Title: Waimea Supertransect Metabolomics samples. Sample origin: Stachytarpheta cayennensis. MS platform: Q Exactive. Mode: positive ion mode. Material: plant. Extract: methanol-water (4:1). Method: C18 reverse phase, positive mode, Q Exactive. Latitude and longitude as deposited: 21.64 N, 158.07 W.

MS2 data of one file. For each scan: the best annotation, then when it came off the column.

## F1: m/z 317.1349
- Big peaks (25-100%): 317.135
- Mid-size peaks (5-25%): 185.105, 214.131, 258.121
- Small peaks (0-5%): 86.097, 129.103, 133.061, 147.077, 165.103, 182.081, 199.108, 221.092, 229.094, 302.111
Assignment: Likely formula C13H20N2O7 ([M+H]+, ion C13H21N2O7+). Likely class: Carboxylic acids and derivatives. Observed at 0.8 min.
Peak formulas, by exact mass: 86.097 C5H12N+; 129.103 C6H13N2O+; 133.061 C4H9N2O3+; 147.077 C5H11N2O3+; 165.103 C9H13N2O+; 182.081 C9H12NO3+; 199.108 C9H15N2O3+; 221.092 C11H13N2O3+; 258.121 C11H18N2O5+•; 302.111 C12H18N2O7+•; 317.135 C13H21N2O7+ precursor
Candidates for C13H20N2O7 [M+H]+, with the chance of each: COC1=C(NC(C)C(=O)O)CC(O)(CO)CC1=NCC(=O)O (in silico) 0.11; COC1=C(NC(CO)C(=O)O)CC(CO)CC1=NCC(=O)O 0.07; COC1=C(N(C)CC(=O)O)CC(O)(CO)CC1=NCC(=O)O (in silico) 0.04; not listed 0.78

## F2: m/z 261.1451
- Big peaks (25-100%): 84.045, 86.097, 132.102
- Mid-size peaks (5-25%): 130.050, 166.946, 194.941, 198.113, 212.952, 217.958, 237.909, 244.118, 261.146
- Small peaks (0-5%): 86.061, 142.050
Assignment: Neutral formula C11H20N2O5 ([M+H]+); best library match gamma-Glutamylleucine, SMILES CC(C)CC(N=C(O)CCC(N)C(=O)O)C(=O)O. A positional isomer or stereoisomer could give the same spectrum. Observed at 2.4 min.
Peak formulas, by exact mass: 84.045 C4H6NO+; 86.061 C4H8NO+; 86.097 C5H12N+; 130.050 C5H8NO3+; 132.102 C6H14NO2+; 142.050 C6H8NO3+; 198.113 C10H16NO3+; 244.118 C11H18NO5+; 261.146 C11H21N2O5+ precursor

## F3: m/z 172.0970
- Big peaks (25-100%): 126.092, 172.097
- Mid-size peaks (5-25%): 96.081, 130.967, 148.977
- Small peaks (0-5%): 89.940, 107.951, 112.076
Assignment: Likely formula C8H13NO3 ([M+H]+, ion C8H14NO3+). Observed at 0.8 min.
Peak formulas, by exact mass: 96.081 C6H10N+; 112.076 C6H10NO+; 126.092 C7H12NO+; 172.097 C8H14NO3+ precursor

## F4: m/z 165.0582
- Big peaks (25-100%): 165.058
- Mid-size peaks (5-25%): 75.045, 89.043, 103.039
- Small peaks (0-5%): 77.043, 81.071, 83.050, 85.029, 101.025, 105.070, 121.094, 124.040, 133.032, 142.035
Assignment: Ion formula C6H13O3S+; adduct and structure open. Observed at 0.7 min.
Peak formulas, by exact mass: 75.045 C3H7O2+; 77.043 C3H9S+; 81.071 C6H9+; 83.050 C5H7O+; 85.029 C4H5O2+; 89.043 C4H9S+; 103.039 C4H7O3+; 133.032 C5H9O2S+; 165.058 C6H13O3S+ precursor
Candidates for C6H13O3S [M]+, with the chance of each: COC(=O)C(O)C[S+](C)C (in silico) 0.05; 3-di-methylsulfonio-2-methoxypropanoate, COC(C[S+](C)C)C(=O)O 0.05; C[S+](C)CCOC(=O)CO (in silico) 0.04; not listed 0.86

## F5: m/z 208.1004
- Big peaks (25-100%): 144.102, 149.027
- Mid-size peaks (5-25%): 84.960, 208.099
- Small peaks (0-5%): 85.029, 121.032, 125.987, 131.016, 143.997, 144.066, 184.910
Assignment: Best formula C8H17NO3S as [M+H]+; not identified further. Observed at 0.8 min.
Peak formulas, by exact mass: 131.016 C5H7O2S+; 144.102 C7H14NO2+; 149.027 C5H9O3S+; 208.099 C8H18NO3S+ precursor

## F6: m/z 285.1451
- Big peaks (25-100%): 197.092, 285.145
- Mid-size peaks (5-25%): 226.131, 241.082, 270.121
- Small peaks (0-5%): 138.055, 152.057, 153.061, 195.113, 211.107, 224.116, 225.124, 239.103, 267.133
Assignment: Neutral formula C13H20N2O5 ([M+H]+); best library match Palythene, SMILES CC=CNC1=C(OC)C(=NCC(=O)O)CC(O)(CO)C1. Ambiguous: CCC=NC1=C(OC)C(=NCC(=O)O)CC(O)(CO)C1 fits too. Observed at 1.0 min.
Peak formulas, by exact mass: 138.055 C7H8NO2+; 195.113 C10H15N2O2+; 197.092 C9H13N2O3+; 226.131 C11H18N2O3+•; 239.103 C11H15N2O4+; 241.082 C10H13N2O5+; 270.121 C12H18N2O5+•; 285.145 C13H21N2O5+ precursor

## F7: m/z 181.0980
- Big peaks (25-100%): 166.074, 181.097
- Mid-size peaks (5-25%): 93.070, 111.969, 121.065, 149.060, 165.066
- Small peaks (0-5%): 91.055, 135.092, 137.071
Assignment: Ion formula C9H13N2O2+; adduct and structure open. Observed at 2.5 min.
Peak formulas, by exact mass: 93.070 C7H9+; 121.065 C8H9O+; 165.066 C8H9N2O2+; 166.074 C8H10N2O2+•; 181.097 C9H13N2O2+ precursor

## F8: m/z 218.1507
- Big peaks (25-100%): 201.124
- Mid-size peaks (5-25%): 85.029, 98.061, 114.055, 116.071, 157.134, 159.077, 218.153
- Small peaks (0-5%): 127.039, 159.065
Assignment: Level 3: C9H20N3O3 | [M]+ | 1-carboxy-1-(trimethyl-l4-azaneyl)-4-ureidobutan-1-ylium or isomer | C[N+](C)(C)C(CCCNC(N)=O)C(=O)O. Observed at 0.6 min.
Peak formulas, by exact mass: 114.055 C5H8NO2+; 116.071 C5H10NO2+; 157.134 C8H17N2O+; 159.077 C6H11N2O3+; 201.124 C9H17N2O3+; 218.153 C9H20N3O3+ precursor
